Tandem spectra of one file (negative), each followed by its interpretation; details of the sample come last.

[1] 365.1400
++++ (> 60 %) at m/z 297.152 [C16H25O3S- (loss of CHNaO2)].
+ (≤ 5 %) at m/z 183.011 [C8H7O3S-].
-> C17H26NaO5S-; most likely C16H26O3S as [M-H+HCOONa]-. No structure assigned. Class: Benzene and substituted derivatives. This ion alone may not settle the call. Observed at 9.9 min.

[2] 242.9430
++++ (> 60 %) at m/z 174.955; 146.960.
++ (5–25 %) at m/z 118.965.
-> Unknown. Observed at 9.9 min.

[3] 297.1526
++++ (> 60 %) at m/z 297.152 [C16H25O3S- (precursor)].
++ (5–25 %) at m/z 183.011 [C8H7O3S-].
+ (≤ 5 %) at m/z 184.019; 198.034; 170.003.
-> C16H25O3S-; most likely C16H26O3S as [M-H]-. No structure assigned. Class: Benzene and substituted derivatives. Observed at 10.7 min.
Candidates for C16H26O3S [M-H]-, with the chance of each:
  4-decan-3-ylbenzenesulfonic acid, CCCCCCCC(CC)c1ccc(S(=O)(=O)O)cc1, p=0.19
  4-decan-2-ylbenzenesulfonic acid, CCCCCCCCC(C)c1ccc(S(=O)(=O)O)cc1, p=0.07
  4-decylbenzenesulfonic acid, CCCCCCCCCCc1ccc(S(=O)(=O)O)cc1, p=0.05
  4-decan-5-ylbenzenesulfonic acid, CCCCCC(CCCC)c1ccc(S(=O)(=O)O)cc1, p=0.04
  C10-LAS, CCCCCCC(CCC)c1ccc(S(=O)(=O)O)cc1, p=0.04
  none of these, p=0.61

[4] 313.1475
++++ (> 60 %) at m/z 313.147 [C16H25O4S- (precursor)].
++ (5–25 %) at m/z 199.006 [C8H7O4S-].
+ (≤ 5 %) at m/z 295.135; 86.063.
-> The ion is C16H25O4S-. Observed at 10.1 min.
Candidates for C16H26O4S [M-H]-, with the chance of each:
  CCCCCCC(CCC)c1ccc(S(=O)(=O)O)c(O)c1 (in silico), p=0.07
  CCCCCCC(CCC)c1ccc(S(=O)(=O)O)cc1O (in silico), p=0.03
  none of these, p=0.90

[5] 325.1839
++++ (> 60 %) at m/z 325.184 [C18H29O3S- (precursor)].
++ (5–25 %) at m/z 183.011 [C8H7O3S-].
+ (≤ 5 %) at m/z 184.019; 170.003.
-> C18H29O3S-; most likely C18H30O3S as [M-H]-. No structure assigned. Class: Benzene and substituted derivatives. Observed at 10.7 min.
Candidates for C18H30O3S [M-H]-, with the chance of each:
  4-dodecan-6-ylbenzenesulfonic acid, CCCCCCC(CCCCC)c1ccc(S(=O)(=O)O)cc1, p=0.24
  4-dodecan-3-ylbenzenesulfonic acid, CCCCCCCCCC(CC)c1ccc(S(=O)(=O)O)cc1, p=0.13
  4-dodecan-5-ylbenzenesulfonic acid, CCCCCCCC(CCCC)c1ccc(S(=O)(=O)O)cc1, p=0.11
  Dodecylbenzenesulfonic acid, CCCCCCCCCCCCc1ccc(S(=O)(=O)O)cc1, p=0.05
  4-dodecan-4-ylbenzenesulfonic acid, CCCCCCCCC(CCC)c1ccc(S(=O)(=O)O)cc1, p=0.04
  none of these, p=0.43

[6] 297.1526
++++ (> 60 %) at m/z 297.153 [C16H25O3S- (precursor)].
++ (5–25 %) at m/z 183.011 [C8H7O3S-].
+ (≤ 5 %) at m/z 198.034; 184.019.
-> C16H25O3S-; most likely C16H26O3S as [M-H]-. No structure assigned. Class: Benzene and substituted derivatives. Observed at 10.5 min.
Candidates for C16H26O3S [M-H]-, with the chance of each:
  4-decan-3-ylbenzenesulfonic acid, CCCCCCCC(CC)c1ccc(S(=O)(=O)O)cc1, p=0.19
  4-decan-2-ylbenzenesulfonic acid, CCCCCCCCC(C)c1ccc(S(=O)(=O)O)cc1, p=0.07
  4-decylbenzenesulfonic acid, CCCCCCCCCCc1ccc(S(=O)(=O)O)cc1, p=0.05
  4-decan-5-ylbenzenesulfonic acid, CCCCCC(CCCC)c1ccc(S(=O)(=O)O)cc1, p=0.04
  C10-LAS, CCCCCCC(CCC)c1ccc(S(=O)(=O)O)cc1, p=0.04
  none of these, p=0.61

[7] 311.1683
++++ (> 60 %) at m/z 311.168 [C17H27O3S- (precursor)].
++ (5–25 %) at m/z 183.011 [C8H7O3S-].
+ (≤ 5 %) at m/z 184.019 [C8H8O3S-•]; 197.027 [C9H9O3S-]; 198.035 [C9H10O3S-•]; 235.216; 211.044 [C10H11O3S-].
-> C17H27O3S-; most likely C17H28O3S as [M-H]-. No structure assigned. Class: Benzene and substituted derivatives. Observed at 10.8 min.
Candidates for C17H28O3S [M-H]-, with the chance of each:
  4-undecan-3-ylbenzenesulfonic acid, CCCCCCCCC(CC)c1ccc(S(=O)(=O)O)cc1, p=0.13
  4-undecan-6-ylbenzenesulfonic acid, CCCCCC(CCCCC)c1ccc(S(=O)(=O)O)cc1, p=0.11
  C11-LAS, CCCCCCC(CCCC)c1ccc(S(=O)(=O)O)cc1, p=0.07
  4-undecan-2-ylbenzenesulfonic acid, CCCCCCCCCC(C)c1ccc(S(=O)(=O)O)cc1, p=0.07
  none of these, p=0.62

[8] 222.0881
++++ (> 60 %) at m/z 222.088 [C10H12N3O3- (precursor)]; 137.034 [C6H5N2O2- (loss of C4H7NO)].
++ (5–25 %) at m/z 179.082 [C9H11N2O2- (loss of HNCO)]; 152.046 [C6H6N3O2- (loss of C4H6O)].
+ (≤ 5 %) at m/z 151.050 [C7H7N2O2- (loss of C3H5NO)]; 107.036; 204.077.
-> C10H12N3O3-; most likely C10H13N3O3 as [M-H]-. No structure assigned. Class: Benzene and substituted derivatives. Observed at 8.1 min.
Candidates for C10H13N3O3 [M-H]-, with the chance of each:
  N'-(4-nitrophenyl)butanehydrazide, CCCC(=O)NNc1ccc([N+](=O)[O-])cc1, p=0.11
  2-methyl-N'-(3-nitrophenyl)propanehydrazide, CC(C)C(=O)NNc1cccc([N+](=O)[O-])c1, p=0.05
  CC(C)C(=O)NNc1ccc([N+](=O)[O-])cc1 (in silico), p=0.03
  none of these, p=0.81

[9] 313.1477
++++ (> 60 %) at m/z 313.147 [C16H25O4S- (precursor)].
++ (5–25 %) at m/z 199.006 [C8H7O4S-].
+ (≤ 5 %) at m/z 213.021 [C9H9O4S-]; 295.137 [C16H23O3S- (loss of H2O)]; 183.010; 283.100 [C14H19O4S- (loss of C2H6)].
-> C16H25O4S-; most likely C16H26O4S as [M-H]-. No structure assigned. Class: Benzene and substituted derivatives. Observed at 10.2 min.

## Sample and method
Sample origin: Homo sapiens
MS platform: Thermo Q Exactive HF hybrid Orbitrap
Study design: Targeted LC-MS/MS of short chain fatty acids in stool from children at high risk of peanut allergy. Stool was sampled in infancy and again in mid-childhood, and children were grouped by whether they developed peanut allergy by mid-childhood.
Material: stool
Time: mid-childhood
Clinical group: no peanut allergy
Method: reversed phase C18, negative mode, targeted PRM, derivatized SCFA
Run details: chromatography: Reversed phase; Acquity BEH C18 (150 x 2mm, 1.7um)
Dataset: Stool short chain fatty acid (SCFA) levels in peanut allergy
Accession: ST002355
